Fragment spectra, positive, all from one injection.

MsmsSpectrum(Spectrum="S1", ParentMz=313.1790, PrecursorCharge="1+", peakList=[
    (81.0700,6,"C6H9+"),
    (93.0699,8,"C7H9+"),
    (95.0491,4,"C6H7O+"),
    (95.0856,7,"C7H11+"),
    (105.0699,4,"C8H9+"),
    (107.0855,7,"C8H11+"),
    (109.0649,4,"C7H9O+"),
    (109.1013,4,"C8H13+"),
    (119.0854,6,"C9H11+ (C11H14O3 lost)"),
    (121.0648,3,"C8H9O+ (C12H16O2 lost)"),
    (121.1010,5),
    (123.0806,4),
    (125.0961,4,"C8H13O+ (C12H12O2 lost)"),
    (133.1013,4),
    (135.0803,13),
    (143.0857,3,"C11H11+ (C9H14O3 lost)"),
    (145.1009,5,"C11H13+ (C9H12O3 lost)"),
    (147.0804,4,"C10H11O+ (C10H14O2 lost)"),
    (157.1010,3,"C12H13+ (C8H12O3 lost)"),
    (159.0803,6,"C11H11O+ (C9H14O2 lost)"),
    (159.1169,5,"C12H15+ (C8H10O3 lost)"),
    (161.0961,9,"C11H13O+ (C9H12O2 lost)"),
    (173.0961,7,"C12H13O+ (C8H12O2 lost)"),
    (175.1118,6,"C12H15O+ (C8H10O2 lost)"),
    (187.1117,19,"C13H15O+ (C7H10O2 lost)"),
    (199.1116,8,"C14H15O+ (C6H10O2 lost)"),
    (211.1121,4,"C15H15O+ (C5H10O2 lost)"),
    (213.1273,8,"C15H17O+ (C5H8O2 lost)"),
    (225.1276,5,"C16H17O+ (C4H8O2 lost)"),
    (239.1434,4,"C17H19O+ (C3H6O2 lost)"),
    (253.1232,5),
    (253.1595,6,"C18H21O+ (C2H4O2 lost)"),
    (267.1745,8,"C19H23O+ (CH2O2 lost)"),
    (295.1332,4),
    (295.1693,8,"C20H23O2+ (H2O lost)"),
    (313.1779,100,"C20H25O3+ precursor")
])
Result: Composition C20H25O3+; not identified further. Eluted at 8.2 min.

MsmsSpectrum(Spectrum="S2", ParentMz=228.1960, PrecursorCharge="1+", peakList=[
    (79.0544,5,"C6H7+ (C7H19NO2 lost)"),
    (81.0700,40,"C6H9+ (C7H17NO2 lost)"),
    (83.0493,3),
    (83.0856,38,"C6H11+ (C7H15NO2 lost)"),
    (85.0649,7,"C5H9O+ (C8H17NO lost)"),
    (91.0542,6,"C7H7+ (C6H19NO2 lost)"),
    (93.0699,13,"C7H9+ (C6H17NO2 lost)"),
    (95.0855,100,"C7H11+ (C6H15NO2 lost)"),
    (97.0648,8,"C6H9O+ (C7H17NO lost)"),
    (97.1011,28,"C7H13+ (C6H13NO2 lost)"),
    (99.0806,4),
    (105.0699,7,"C8H9+ (C5H17NO2 lost)"),
    (107.0855,9,"C8H11+ (C5H15NO2 lost)"),
    (109.1012,61,"C8H13+ (C5H13NO2 lost)"),
    (111.0803,11,"C7H11O+ (C6H15NO lost)"),
    (111.1166,6,"C8H15+ (C5H11NO2 lost)"),
    (115.0755,3),
    (119.0855,18,"C9H11+ (C4H15NO2 lost)"),
    (121.1011,6),
    (123.0802,5),
    (123.1169,8,"C9H15+ (C4H11NO2 lost)"),
    (125.0959,3),
    (129.0910,3),
    (133.1011,22),
    (135.1166,7,"C10H15+ (C3H11NO2 lost)"),
    (137.0960,9),
    (147.1166,12,"C11H15+ (C2H11NO2 lost)"),
    (149.1324,7,"C11H17+ (C2H9NO2 lost)"),
    (151.1118,4,"C10H15O+ (C3H11NO lost)"),
    (151.1481,11,"C11H19+ (C2H7NO2 lost)"),
    (175.1481,65,"C13H19+ (2 H2O + NH3 lost)"),
    (193.1586,28,"C13H21O+ (H2O + NH3 lost)"),
    (210.0911,4),
    (211.1693,9,"C13H23O2+ (NH3 lost)"),
    (211.2055,3),
    (228.1962,11,"C13H26NO2+ precursor")
])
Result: Composition C13H26NO2+; not identified further. Likely class: Fatty Acyls. Eluted at 8.2 min.

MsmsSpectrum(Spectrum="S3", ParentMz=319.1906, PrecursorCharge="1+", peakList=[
    (81.0700,46,"C6H9+"),
    (85.0649,29,"C5H9O+"),
    (93.0699,49,"C7H9+"),
    (95.0492,29,"C6H7O+"),
    (95.0855,57,"C7H11+"),
    (105.0699,34,"C8H9+"),
    (107.0855,51,"C8H11+"),
    (109.0648,88,"C7H9O+"),
    (109.1012,71,"C8H13+"),
    (111.0804,26,"C7H11O+"),
    (119.0854,43,"C9H11+"),
    (121.1011,51),
    (123.0804,33),
    (131.0856,30,"C10H11+ (C9H16O4 lost)"),
    (133.1011,42),
    (135.0804,34),
    (145.1012,45,"C11H13+ (C8H14O4 lost)"),
    (147.1169,36,"C11H15+ (C8H12O4 lost)"),
    (149.0962,32,"C10H13O+ (C9H14O3 lost)"),
    (157.1011,35,"C12H13+ (C7H14O4 lost)"),
    (159.1169,38,"C12H15+ (C7H12O4 lost)"),
    (161.0959,26,"C11H13O+ (C8H14O3 lost)"),
    (163.1117,29,"C11H15O+ (C8H12O3 lost)"),
    (165.1272,43,"C11H17O+ (C8H10O3 lost)"),
    (171.1167,34,"C13H15+ (C6H12O4 lost)"),
    (173.1325,32,"C13H17+ (C6H10O4 lost)"),
    (175.1117,32,"C12H15O+ (C7H12O3 lost)"),
    (185.1324,29,"C14H17+ (C5H10O4 lost)"),
    (189.1271,33,"C13H17O+ (C6H10O3 lost)"),
    (203.1429,35,"C14H19O+ (C5H8O3 lost)"),
    (273.1849,30,"C18H25O2+ (CH2O2 lost)"),
    (283.2057,28),
    (301.1433,32),
    (301.1798,73,"C19H25O3+ (H2O lost)"),
    (301.2162,68),
    (319.1897,100,"C19H27O4+ precursor")
])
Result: Composition C19H27O4+; not identified further. Eluted at 8.2 min.

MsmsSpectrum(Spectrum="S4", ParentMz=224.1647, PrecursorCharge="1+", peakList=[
    (136.0755,2),
    (138.0912,2),
    (150.0911,3),
    (152.1069,4,"C9H14NO+ (C4H8O lost)"),
    (163.0993,4),
    (164.1069,24,"C10H14NO+ (C3H8O lost)"),
    (178.1224,5,"C11H16NO+ (C2H6O lost)"),
    (180.1383,2),
    (206.1539,76,"C13H20NO+ (H2O lost)"),
    (224.1645,100,"C13H22NO2+ precursor")
])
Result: Ion C13H22NO2+, likely [M+H]+ of C13H21NO2; structure open. Eluted at 8.3 min.

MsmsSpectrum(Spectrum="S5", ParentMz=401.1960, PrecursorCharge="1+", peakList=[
    (81.0700,3,"C6H9+"),
    (95.0855,4,"C7H11+"),
    (105.0698,2,"C8H9+"),
    (107.0856,3,"C8H11+"),
    (109.0647,4,"C7H9O+"),
    (109.1012,3,"C8H13+"),
    (119.0855,3,"C9H11+"),
    (121.1011,4),
    (123.0804,3),
    (133.1012,3),
    (135.0804,3),
    (145.1012,3,"C11H13+"),
    (149.0960,3,"C10H13O+"),
    (157.1008,2,"C12H13+"),
    (159.1165,3,"C12H15+"),
    (161.0962,3,"C11H13O+"),
    (163.1114,3,"C11H15O+"),
    (189.0908,27,"C12H13O2+"),
    (203.1063,5,"C13H15O2+ (C10H14O4 lost)"),
    (204.1146,8,"C13H16O2+•"),
    (219.1016,3,"C13H15O3+ (C10H14O3 lost)"),
    (219.1377,3,"C14H19O2+ (C9H10O4 lost)"),
    (221.1167,5,"C13H17O3+ (C10H12O3 lost)"),
    (243.1378,5,"C16H19O2+ (C7H10O4 lost)"),
    (245.1160,3),
    (269.1529,4,"C18H21O2+ (C5H8O4 lost)"),
    (287.1632,3,"C18H23O3+ (C5H6O3 lost)"),
    (303.1586,3,"C18H23O4+ (C5H6O2 lost)"),
    (317.1758,3,"C19H25O4+ (C4H4O2 lost)"),
    (327.1583,3,"C20H23O4+ (C3H6O2 lost)"),
    (341.1734,4,"C21H25O4+ (C2H4O2 lost)"),
    (345.1705,3,"C20H25O5+ (C3H4O lost)"),
    (359.1854,6,"C21H27O5+ (C2H2O lost)"),
    (365.1735,4,"C23H25O4+ (2 H2O lost)"),
    (383.1834,13),
    (401.1944,100,"C23H29O6+ precursor")
])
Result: Composition C23H29O6+; not identified further. Eluted at 8.3 min.

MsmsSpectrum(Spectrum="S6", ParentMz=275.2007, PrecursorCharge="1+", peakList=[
    (81.0700,7,"C6H9+ (C12H18O2 lost)"),
    (93.0699,10,"C7H9+ (C11H18O2 lost)"),
    (95.0492,13,"C6H7O+ (C12H20O lost)"),
    (95.0855,16,"C7H11+ (C11H16O2 lost)"),
    (99.0439,7,"C5H7O2+ (C13H20 lost)"),
    (105.0699,9,"C8H9+ (C10H18O2 lost)"),
    (107.0491,7,"C7H7O+ (C11H20O lost)"),
    (107.0855,6,"C8H11+ (C10H16O2 lost)"),
    (109.1012,13,"C8H13+ (C10H14O2 lost)"),
    (111.0804,5,"C7H11O+ (C11H16O lost)"),
    (119.0855,12,"C9H11+ (C9H16O2 lost)"),
    (121.1011,10),
    (131.0855,7,"C10H11+ (C8H16O2 lost)"),
    (133.1011,13),
    (135.0804,9),
    (137.0960,6,"C9H13O+ (C9H14O lost)"),
    (143.0854,17,"C11H11+ (C7H16O2 lost)"),
    (145.1012,6,"C11H13+ (C7H14O2 lost)"),
    (147.1168,10,"C11H15+ (C7H12O2 lost)"),
    (149.0961,5,"C10H13O+ (C8H14O lost)"),
    (155.1066,6,"C9H15O2+ (C9H12 lost)"),
    (157.1011,7,"C12H13+ (C6H14O2 lost)"),
    (159.1169,11,"C12H15+ (C6H12O2 lost)"),
    (161.0961,94,"C11H13O+ (C7H14O lost)"),
    (173.1325,10,"C13H17+ (C5H10O2 lost)"),
    (175.1118,5,"C12H15O+ (C6H12O lost)"),
    (183.1168,10),
    (199.1480,9,"C15H19+ (C3H8O2 lost)"),
    (201.1273,20,"C14H17O+ (C4H10O lost)"),
    (217.1587,22,"C15H21O+ (C3H6O lost)"),
    (219.1380,34,"C14H19O2+ (C4H8 lost)"),
    (229.1219,5),
    (257.1173,5),
    (257.1536,5),
    (257.1895,7,"C18H25O+ (H2O lost)"),
    (275.2003,100,"C18H27O2+ precursor")
])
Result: Composition C18H27O2+; not identified further. Eluted at 8.3 min.

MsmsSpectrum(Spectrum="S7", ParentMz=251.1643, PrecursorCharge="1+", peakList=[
    (81.0700,22,"C6H9+ (C9H14O3 lost)"),
    (85.0648,22,"C5H9O+ (C10H14O2 lost)"),
    (93.0699,23,"C7H9+ (C8H14O3 lost)"),
    (95.0492,26,"C6H7O+ (C9H16O2 lost)"),
    (95.0855,27,"C7H11+ (C8H12O3 lost)"),
    (99.0440,26,"C5H7O2+ (C10H16O lost)"),
    (105.0698,18,"C8H9+ (C7H14O3 lost)"),
    (107.0855,32,"C8H11+ (C7H12O3 lost)"),
    (109.0647,21,"C7H9O+ (C8H14O2 lost)"),
    (109.1012,71,"C8H13+ (C7H10O3 lost)"),
    (119.0855,22,"C9H11+ (C6H12O3 lost)"),
    (121.0649,18,"C8H9O+ (C7H14O2 lost)"),
    (121.1011,26),
    (131.0855,19,"C10H11+ (C5H12O3 lost)"),
    (133.1011,24),
    (135.0804,26),
    (135.1168,16,"C10H15+ (C5H8O3 lost)"),
    (145.1010,24,"C11H13+ (C4H10O3 lost)"),
    (147.1167,22,"C11H15+ (C4H8O3 lost)"),
    (149.0959,16,"C10H13O+ (C5H10O2 lost)"),
    (151.1116,36,"C10H15O+ (C5H8O2 lost)"),
    (163.1116,20,"C11H15O+ (C4H8O2 lost)"),
    (173.0960,17,"C12H13O+ (C3H10O2 lost)"),
    (173.1325,31,"C13H17+ (C2H6O3 lost)"),
    (175.1115,22,"C12H15O+ (C3H8O2 lost)"),
    (177.0910,20,"C11H13O2+ (C4H10O lost)"),
    (187.1479,17,"C14H19+ (CH2O2 + H2O lost)"),
    (191.1066,41,"C12H15O2+ (C3H8O lost)"),
    (191.1428,32,"C13H19O+ (C2H4O2 lost)"),
    (193.1221,36,"C12H17O2+ (C3H6O lost)"),
    (205.1222,48,"C13H17O2+ (C2H6O lost)"),
    (205.1585,17,"C14H21O+ (CH2O2 lost)"),
    (215.1430,25,"C15H19O+ (2 H2O lost)"),
    (233.1171,76),
    (233.1536,100,"C15H21O2+ (H2O lost)"),
    (251.1641,97,"C15H23O3+ precursor")
])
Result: Ion C15H23O3+, likely [M+H]+ of C15H22O3; structure open. Eluted at 8.3 min.

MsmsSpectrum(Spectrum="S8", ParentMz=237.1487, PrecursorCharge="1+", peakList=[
    (81.0700,6,"C6H9+ (C8H12O3 lost)"),
    (83.0492,31,"C5H7O+ (C9H14O2 lost)"),
    (83.0856,34,"C6H11+ (C8H10O3 lost)"),
    (93.0699,11,"C7H9+ (C7H12O3 lost)"),
    (95.0855,16,"C7H11+ (C7H10O3 lost)"),
    (97.0648,8,"C6H9O+ (C8H12O2 lost)"),
    (105.0698,6,"C8H9+ (C6H12O3 lost)"),
    (107.0855,26,"C8H11+ (C6H10O3 lost)"),
    (109.0647,9,"C7H9O+ (C7H12O2 lost)"),
    (109.1011,24,"C8H13+ (C6H8O3 lost)"),
    (111.0440,31,"C6H7O2+ (C8H14O lost)"),
    (111.0803,9,"C7H11O+ (C7H10O2 lost)"),
    (113.0960,11,"C7H13O+ (C7H8O2 lost)"),
    (119.0855,8,"C9H11+ (C5H10O3 lost)"),
    (121.0647,6,"C8H9O+ (C6H12O2 lost)"),
    (121.1011,21),
    (123.1166,5,"C9H15+ (C5H6O3 lost)"),
    (125.0596,7,"C7H9O2+ (C7H12O lost)"),
    (125.0960,12,"C8H13O+ (C6H8O2 lost)"),
    (127.0753,10,"C7H11O2+ (C7H10O lost)"),
    (133.1010,16),
    (135.0803,9),
    (136.0881,8,"C9H12O+•"),
    (137.0960,21,"C9H13O+ (C5H8O2 lost)"),
    (139.0752,13,"C8H11O2+ (C6H10O lost)"),
    (149.1324,39,"C11H17+ (C3H4O3 lost)"),
    (153.0909,16,"C9H13O2+ (C5H8O lost)"),
    (159.1168,24,"C12H15+ (C2H6O3 lost)"),
    (161.0960,26,"C11H13O+ (C3H8O2 lost)"),
    (167.1430,9,"C11H19O+ (C3H2O2 lost)"),
    (173.1324,7,"C13H17+ (CH2O2 + H2O lost)"),
    (177.1272,37,"C12H17O+ (C2H4O2 lost)"),
    (179.1065,75,"C11H15O2+ (C3H6O lost)"),
    (195.1378,74,"C12H19O2+ (C2H2O lost)"),
    (219.1379,10,"C14H19O2+ (H2O lost)"),
    (237.1484,100,"C14H21O3+ precursor")
])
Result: Composition C14H21O3+; not identified further. Eluted at 8.3 min.

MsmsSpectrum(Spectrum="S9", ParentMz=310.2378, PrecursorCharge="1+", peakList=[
    (81.0701,11,"C6H9+"),
    (85.0649,5,"C5H9O+"),
    (86.0601,33),
    (93.0699,12,"C7H9+"),
    (95.0492,6,"C6H7O+"),
    (95.0855,23,"C7H11+"),
    (99.0440,6,"C5H7O2+"),
    (105.0698,6,"C8H9+"),
    (107.0856,7,"C8H11+"),
    (109.1012,6,"C8H13+"),
    (113.0961,12,"C7H13O+ (C11H19NO2 lost)"),
    (116.0706,34),
    (119.0855,9,"C9H11+ (C9H21NO3 lost)"),
    (121.1012,7),
    (132.0654,100),
    (133.1011,7),
    (135.0804,6),
    (135.1167,7,"C10H15+ (C8H17NO3 lost)"),
    (137.0961,8,"C9H13O+ (C9H19NO2 lost)"),
    (159.1167,8,"C12H15+ (C6H17NO3 lost)"),
    (161.0960,18,"C11H13O+ (C7H19NO2 lost)"),
    (161.1324,6,"C12H17+ (C6H15NO3 lost)"),
    (173.1327,5),
    (175.1117,5),
    (177.1272,6,"C12H17O+ (C6H15NO2 lost)"),
    (197.1322,12,"C15H17+ (C3H15NO3 lost)"),
    (199.1482,8,"C15H19+ (C3H13NO3 lost)"),
    (201.1272,8),
    (219.1380,25),
    (237.1483,11,"C14H21O3+ (C4H11N lost)"),
    (257.1899,6,"C18H25O+ (2 H2O + NH3 lost)"),
    (275.1656,6),
    (275.2003,55,"C18H27O2+ (H2O + NH3 lost)"),
    (292.1907,9),
    (293.1757,6),
    (293.2104,42,"C18H29O3+ (NH3 lost)")
])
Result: Composition C18H32NO3+; not identified further. Eluted at 8.3 min.

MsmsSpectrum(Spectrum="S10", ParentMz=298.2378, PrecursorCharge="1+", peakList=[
    (81.0700,26,"C6H9+"),
    (85.0649,3),
    (93.0698,2),
    (95.0854,3),
    (99.0804,6,"C6H11O+ (C11H21NO2 lost)"),
    (100.0756,100,"C5H10NO+ (C12H22O2 lost)"),
    (101.0596,6,"C5H9O2+ (C12H23NO lost)"),
    (107.0855,4,"C8H11+ (C9H21NO3 lost)"),
    (109.1010,3),
    (116.0705,14,"C5H10NO2+ (C12H22O lost)"),
    (119.0854,3),
    (121.0647,5,"C8H9O+ (C9H23NO2 lost)"),
    (121.1010,3),
    (123.1167,8,"C9H15+ (C8H17NO3 lost)"),
    (133.1012,3),
    (140.1433,13,"C9H18N+ (C8H14O3 lost)"),
    (142.0863,3),
    (147.1163,3),
    (182.1538,58,"C11H20NO+ (C6H12O2 lost)"),
    (203.1797,4),
    (220.2061,8,"C15H26N+ (C2H6O3 lost)"),
    (221.1895,4,"C15H25O+ (C2H7NO2 lost)"),
    (235.1690,2),
    (238.2164,46,"C15H28NO+ (C2H4O2 lost)"),
    (245.1540,3),
    (252.1965,2),
    (256.2267,3),
    (262.2160,3),
    (263.1640,8),
    (280.1915,2),
    (280.2271,11,"C17H30NO2+ (H2O lost)"),
    (281.1746,3),
    (298.2379,6,"C17H32NO3+ precursor")
])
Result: Composition C17H32NO3+; not identified further. Eluted at 8.3 min.

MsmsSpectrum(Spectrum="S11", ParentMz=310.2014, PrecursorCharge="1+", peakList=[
    (79.0543,3),
    (81.0700,7,"C6H9+"),
    (85.0648,3),
    (86.0601,30,"C4H8NO+"),
    (91.0542,3),
    (93.0699,7,"C7H9+"),
    (95.0491,3),
    (95.0855,15,"C7H11+"),
    (99.0441,5,"C5H7O2+"),
    (105.0698,7,"C8H9+"),
    (107.0855,5,"C8H11+"),
    (109.1011,3),
    (114.0551,5,"C5H8NO2+ (C12H20O2 lost)"),
    (116.0705,37,"C5H10NO2+ (C12H18O2 lost)"),
    (119.0855,6,"C9H11+ (C8H17NO4 lost)"),
    (121.1011,3),
    (132.0654,100,"C5H10NO3+ (C12H18O lost)"),
    (133.1011,6),
    (135.1167,5,"C10H15+ (C7H13NO4 lost)"),
    (159.1166,3),
    (161.0961,3),
    (161.1323,5,"C12H17+ (C5H11NO4 lost)"),
    (177.1274,4),
    (197.1320,6,"C15H17+ (C2H11NO4 lost)"),
    (219.1379,4),
    (229.1586,3),
    (257.1536,5,"C17H21O2+ (2 H2O + NH3 lost)"),
    (264.1964,3),
    (275.1278,4),
    (275.1641,6,"C17H23O3+ (H2O + NH3 lost)"),
    (275.2005,8),
    (278.1746,5,"C16H24NO3+ (CH4O lost)"),
    (292.1907,22,"C17H26NO3+ (H2O lost)"),
    (293.1746,8,"C17H25O4+ (NH3 lost)"),
    (293.2110,5),
    (310.2019,27,"C17H28NO4+ precursor")
])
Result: Composition C17H28NO4+; not identified further. Eluted at 8.3 min.

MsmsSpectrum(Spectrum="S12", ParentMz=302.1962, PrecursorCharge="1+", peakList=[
    (81.0700,27,"C6H9+"),
    (83.0856,11,"C6H11+"),
    (85.0285,44,"C4H5O2+"),
    (88.0393,13),
    (90.0549,89),
    (93.0698,21,"C7H9+"),
    (95.0855,28,"C7H11+"),
    (101.0596,8,"C5H9O2+"),
    (107.0855,16,"C8H11+ (C7H17NO5 lost)"),
    (109.0649,10,"C7H9O+ (C8H19NO4 lost)"),
    (109.1012,15,"C8H13+ (C7H15NO5 lost)"),
    (119.0854,14,"C9H11+ (C6H17NO5 lost)"),
    (121.1011,10),
    (125.0961,17,"C8H13O+ (C7H15NO4 lost)"),
    (127.0389,36,"C6H7O3+ (C9H21NO2 lost)"),
    (133.1013,8),
    (135.0803,43),
    (137.0959,17,"C9H13O+ (C6H15NO4 lost)"),
    (145.0495,13,"C6H9O4+ (C9H19NO lost)"),
    (149.1324,41,"C11H17+ (C4H11NO5 lost)"),
    (151.1114,8,"C10H15O+ (C5H13NO4 lost)"),
    (153.0909,10,"C9H13O2+ (C6H15NO3 lost)"),
    (161.0960,32,"C11H13O+ (C4H15NO4 lost)"),
    (163.0754,11,"C10H11O2+ (C5H17NO3 lost)"),
    (167.1066,41,"C10H15O2+ (C5H13NO3 lost)"),
    (167.1429,15,"C11H19O+ (C4H9NO4 lost)"),
    (177.1272,10,"C12H17O+ (C3H11NO4 lost)"),
    (179.1065,75),
    (193.1221,21,"C12H17O2+ (C3H11NO3 lost)"),
    (195.1014,21),
    (203.1065,13,"C13H15O2+ (C2H13NO3 lost)"),
    (211.1327,73,"C12H19O3+ (C3H9NO2 lost)"),
    (221.1171,9,"C13H17O3+ (C2H11NO2 lost)"),
    (253.1433,100,"C14H21O4+ (CH7NO lost)"),
    (256.1904,73,"C14H26NO3+ (CH2O2 lost)"),
    (284.1862,17,"C15H26NO4+ (H2O lost)")
])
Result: Composition C15H28NO5+; not identified further. Eluted at 8.3 min.

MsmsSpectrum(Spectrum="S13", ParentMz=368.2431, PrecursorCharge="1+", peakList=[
    (81.0700,12,"C6H9+"),
    (85.0648,8,"C5H9O+"),
    (93.0699,12,"C7H9+"),
    (95.0490,11,"C6H7O+"),
    (95.0854,11,"C7H11+"),
    (99.0439,8,"C5H7O2+"),
    (105.0697,8,"C8H9+"),
    (107.0855,14,"C8H11+"),
    (109.0649,8,"C7H9O+"),
    (109.1011,100,"C8H13+"),
    (119.0854,13,"C9H11+"),
    (121.1009,11),
    (123.0804,10),
    (127.1115,17,"C8H15O+"),
    (131.0855,8,"C10H11+"),
    (133.1012,12),
    (135.0803,11),
    (137.0963,8,"C9H13O+"),
    (145.1010,8,"C11H13+"),
    (147.1167,8,"C11H15+"),
    (159.1170,11,"C12H15+"),
    (161.0959,9,"C11H13O+"),
    (163.1116,10,"C11H15O+"),
    (165.0907,8,"C10H13O2+"),
    (165.1273,18,"C11H17O+"),
    (171.1168,9,"C13H15+ (C7H19NO5 lost)"),
    (205.1219,7,"C13H17O2+ (C7H17NO3 lost)"),
    (245.1538,9),
    (287.1637,10,"C18H23O3+ (C2H11NO2 lost)"),
    (287.2001,16,"C19H27O2+ (CH7NO3 lost)"),
    (297.1841,8,"C20H25O2+ (H9NO3 lost)"),
    (305.1747,18,"C18H25O4+ (C2H9NO lost)"),
    (315.1953,22,"C20H27O3+ (2 H2O + NH3 lost)"),
    (333.1686,15),
    (333.2059,60,"C20H29O4+ (H2O + NH3 lost)"),
    (351.1795,15)
])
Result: Ion C20H34NO5+, likely [M+NH4]+ of C20H30O5; structure open. Eluted at 8.3 min.
Ranked candidates for C20H30O5 [M+NH4]+: Chalcolactone, CC1CC(C)C(O)C(C)C(=O)CC(=O)OC(C)C(C)C=CC=CC1=O 0.10 | something else 0.90

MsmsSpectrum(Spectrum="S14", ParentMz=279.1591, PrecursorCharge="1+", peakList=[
    (81.0700,16,"C6H9+ (C10H14O4 lost)"),
    (85.0647,10,"C5H9O+ (C11H14O3 lost)"),
    (93.0698,16,"C7H9+ (C9H14O4 lost)"),
    (95.0855,16,"C7H11+ (C9H12O4 lost)"),
    (97.0649,11,"C6H9O+ (C10H14O3 lost)"),
    (99.0440,10,"C5H7O2+ (C11H16O2 lost)"),
    (105.0699,15,"C8H9+ (C8H14O4 lost)"),
    (107.0855,19,"C8H11+ (C8H12O4 lost)"),
    (109.1012,16,"C8H13+ (C8H10O4 lost)"),
    (119.0855,20,"C9H11+ (C7H12O4 lost)"),
    (121.1011,18),
    (123.0804,11),
    (131.0856,12,"C10H11+ (C6H12O4 lost)"),
    (133.1010,16),
    (135.0801,11),
    (137.0957,11,"C9H13O+ (C7H10O3 lost)"),
    (145.1010,15,"C11H13+ (C5H10O4 lost)"),
    (149.0233,21,"C8H5O3+ (C8H18O lost)"),
    (149.0961,11,"C10H13O+ (C6H10O3 lost)"),
    (153.0544,12,"C8H9O3+ (C8H14O lost)"),
    (159.1165,15,"C12H15+ (C4H8O4 lost)"),
    (163.1115,10,"C11H15O+ (C5H8O3 lost)"),
    (173.0962,10,"C12H13O+ (C4H10O3 lost)"),
    (173.1323,17,"C13H17+ (C3H6O4 lost)"),
    (177.1272,10,"C12H17O+ (C4H6O3 lost)"),
    (187.1117,15,"C13H15O+ (C3H8O3 lost)"),
    (201.1271,14,"C14H17O+ (C2H6O3 lost)"),
    (205.1225,12,"C13H17O2+ (C3H6O2 lost)"),
    (215.1433,16,"C15H19O+ (CH2O2 + H2O lost)"),
    (219.1381,25,"C14H19O2+ (C2H4O2 lost)"),
    (233.1535,26,"C15H21O2+ (CH2O2 lost)"),
    (243.1384,15,"C16H19O2+ (2 H2O lost)"),
    (247.1332,11,"C15H19O3+ (CH4O lost)"),
    (261.1488,35,"C16H21O3+ (H2O lost)"),
    (261.1850,11),
    (279.1580,100,"C16H23O4+ precursor")
])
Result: Ion C16H23O4+, likely [M+H]+ of C16H22O4; structure open. Eluted at 8.3 min.

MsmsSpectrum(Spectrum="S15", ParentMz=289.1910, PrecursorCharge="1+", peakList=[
    (84.0445,5),
    (93.0700,2),
    (95.0855,32,"C7H11+ (C10H14N2O2 lost)"),
    (130.0650,4,"C9H8N+ (C8H17NO2 lost)"),
    (132.0442,3),
    (132.0806,8,"C9H10N+ (C8H15NO2 lost)"),
    (151.0753,3),
    (159.0916,84,"C10H11N2+ (C7H14O2 lost)"),
    (160.0756,100,"C10H10NO+ (C7H15NO lost)"),
    (177.1021,59,"C10H13N2O+ (C7H12O lost)"),
    (271.1810,17,"C17H23N2O+ (H2O lost)"),
    (289.1898,22,"C17H25N2O2+ precursor")
])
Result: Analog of Trp-C7:0 (CCCCCCC(=O)NC(Cc1c[nH]c2ccccc12)C(=O)O); mass difference -27.9949, -CO. So [M+H]+ of C17H24N2O2. The scaffold is a hypothesis. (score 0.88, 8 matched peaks). Eluted at 8.4 min.

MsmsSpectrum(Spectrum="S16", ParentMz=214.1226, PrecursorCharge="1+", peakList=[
    (81.0337,3,"C5H5O+ (C9H11N lost)"),
    (117.0573,1),
    (122.0600,3,"C7H8NO+ (C7H8 lost)"),
    (129.0697,3,"C10H9+ (C4H7NO lost)"),
    (130.0652,2),
    (134.0599,4,"C8H8NO+ (C6H8 lost)"),
    (142.0776,4),
    (143.0856,2),
    (144.0807,3,"C10H10N+ (C4H6O lost)"),
    (145.1013,3,"C11H13+ (C3H3NO lost)"),
    (146.0599,9,"C9H8NO+ (C5H8 lost)"),
    (155.0856,2,"C12H11+ (C2H5NO lost)"),
    (156.0807,3,"C11H10N+ (C3H6O lost)"),
    (157.0887,1),
    (157.1014,6,"C12H13+ (C2H3NO lost)"),
    (158.0964,2),
    (158.1092,2),
    (159.0678,6),
    (160.0756,6,"C10H10NO+ (C4H6 lost)"),
    (170.0960,2),
    (171.1042,9,"C12H13N+•"),
    (172.0755,6,"C11H10NO+ (C3H6 lost)"),
    (184.0756,10,"C12H10NO+ (C2H6 lost)"),
    (185.0833,17,"C12H11NO+•"),
    (186.0914,4,"C12H12NO+ (C2H4 lost)"),
    (186.1276,13,"C13H16N+ (CO lost)"),
    (195.9754,6),
    (198.0912,7,"C13H12NO+ (CH4 lost)"),
    (199.0990,57,"C13H13NO+•"),
    (212.1063,2),
    (214.1225,100,"C14H16NO+ precursor")
])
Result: Composition C14H16NO+; not identified further. Eluted at 8.4 min.

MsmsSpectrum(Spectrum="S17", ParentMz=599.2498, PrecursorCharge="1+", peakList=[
    (95.0490,3),
    (95.0854,3),
    (109.0649,2),
    (109.1011,2),
    (119.0857,3),
    (165.0912,2),
    (171.1169,2),
    (212.1072,2),
    (213.1027,2),
    (225.1026,5,"C14H13N2O+"),
    (227.1186,3),
    (239.1172,5,"C15H15N2O+"),
    (240.1257,100,"C15H16N2O+•"),
    (241.0970,4),
    (241.1337,21,"C15H17N2O+"),
    (253.0989,3),
    (254.1049,5),
    (257.1277,3),
    (267.1129,30,"C16H15N2O2+"),
    (268.0870,3),
    (269.1291,3),
    (271.1088,3),
    (281.0916,3),
    (285.1233,38,"C16H17N2O3+"),
    (299.1014,2),
    (313.1179,9,"C17H17N2O4+"),
    (341.1132,14,"C18H17N2O5+"),
    (359.1230,2),
    (438.2034,2),
    (581.2381,22,"C33H33N4O6+ (H2O lost)"),
    (599.2477,5,"C33H35N4O7+ precursor")
])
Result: Ion C33H35N4O7+, likely [M+H]+ of C33H34N4O7; structure open. Likely class: Tetrapyrroles and derivatives. Eluted at 8.4 min.
Ranked candidates for C33H34N4O7 [M+H]+: C=CC1=C(C)C(=Cc2[nH]c(C(=O)c3[nH]c(C=C4NC(=O)C(C)=C4CCC(=O)O)c(CCC(=O)O)c3C)c(C)c2C=C)NC1=O 0.07 | C=CC1=C(C)C(=O)NC1=Cc1[nH]c(C(=O)c2[nH]c(C=C3NC(=O)C(C)=C3CCC(=O)O)c(CCC(=O)O)c2C)c(C=C)c1C 0.07 | C=CC1=C(C)C(=Cc2[nH]c(C(=O)c3[nH]c(C=C4NC(=O)C(C)=C4C=C)c(C)c3CCC(=O)O)c(CCC(=O)O)c2C)NC1=O 0.03 | something else 0.83

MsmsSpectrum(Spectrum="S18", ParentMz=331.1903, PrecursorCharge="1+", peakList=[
    (81.0699,11,"C6H9+"),
    (85.0285,18,"C4H5O2+"),
    (93.0699,12,"C7H9+"),
    (95.0491,13,"C6H7O+"),
    (95.0855,16,"C7H11+"),
    (107.0855,21,"C8H11+"),
    (109.0648,12,"C7H9O+"),
    (109.1011,13,"C8H13+"),
    (119.0854,15,"C9H11+"),
    (121.0647,9,"C8H9O+"),
    (121.1013,12),
    (123.0802,11),
    (131.0856,10,"C10H11+"),
    (133.1012,12),
    (135.0804,18),
    (145.1010,12,"C11H13+ (C9H14O4 lost)"),
    (149.0962,12,"C10H13O+ (C10H14O3 lost)"),
    (153.0910,9,"C9H13O2+ (C11H14O2 lost)"),
    (157.1009,10,"C12H13+ (C8H14O4 lost)"),
    (159.0804,12,"C11H11O+ (C9H16O3 lost)"),
    (159.1168,11,"C12H15+ (C8H12O4 lost)"),
    (161.0961,14,"C11H13O+ (C9H14O3 lost)"),
    (173.0961,11,"C12H13O+ (C8H14O3 lost)"),
    (185.1322,10,"C14H17+ (C6H10O4 lost)"),
    (187.1119,14,"C13H15O+ (C7H12O3 lost)"),
    (211.1115,9,"C15H15O+ (C5H12O3 lost)"),
    (225.1274,9,"C16H17O+ (C4H10O3 lost)"),
    (267.1743,18,"C19H23O+ (CH2O2 + H2O lost)"),
    (271.1332,9,"C17H19O3+ (C3H8O lost)"),
    (271.1683,11,"C18H23O2+ (C2H4O2 lost)"),
    (285.1846,27,"C19H25O2+ (CH2O2 lost)"),
    (295.1693,15,"C20H23O2+ (2 H2O lost)"),
    (299.1010,12),
    (313.1435,11),
    (313.1798,39,"C20H25O3+ (H2O lost)"),
    (331.1896,100,"C20H27O4+ precursor")
])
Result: Composition C20H27O4+; not identified further. Eluted at 8.4 min.

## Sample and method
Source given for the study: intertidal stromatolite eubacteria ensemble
Mass spectrometer: Q Exactive
Method: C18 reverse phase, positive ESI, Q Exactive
Material: pool water (dissolved organic matter)
Setting: stromatolite barrage pool
Site: S8
Study: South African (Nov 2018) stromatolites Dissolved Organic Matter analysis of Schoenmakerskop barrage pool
